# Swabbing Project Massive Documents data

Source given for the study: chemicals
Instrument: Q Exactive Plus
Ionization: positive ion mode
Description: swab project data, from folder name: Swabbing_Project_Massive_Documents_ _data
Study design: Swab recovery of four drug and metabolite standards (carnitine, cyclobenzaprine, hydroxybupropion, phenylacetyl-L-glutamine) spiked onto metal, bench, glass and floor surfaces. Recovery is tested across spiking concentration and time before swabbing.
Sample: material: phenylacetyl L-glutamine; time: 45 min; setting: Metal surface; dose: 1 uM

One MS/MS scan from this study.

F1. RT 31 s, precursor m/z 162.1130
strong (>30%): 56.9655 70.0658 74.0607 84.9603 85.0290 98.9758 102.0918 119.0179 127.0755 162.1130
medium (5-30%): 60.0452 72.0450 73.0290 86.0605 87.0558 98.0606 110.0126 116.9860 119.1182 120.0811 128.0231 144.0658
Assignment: The ion is C7H16NO3+. Estimated probability 0.99.
Fragment ions: 60.0452: C2H6NO+ (loss of C5H10O2); 70.0658: C4H8N+ (loss of C3H8O3); 72.0450: C3H6NO+ (loss of C4H10O2); 73.0290: C3H5O2+ (loss of C4H11NO); 74.0607: C3H8NO+ (loss of C4H8O2); 85.0290: C4H5O2+ (loss of C3H11NO); 86.0605: C4H8NO+ (loss of C3H8O2); 98.0606: C5H8NO+ (loss of C2H8O2); 102.0918: C5H12NO+ (loss of C2H4O2); 127.0755: C7H11O2+ (loss of H2O + NH3); 162.1130: C7H16NO3+ precursor
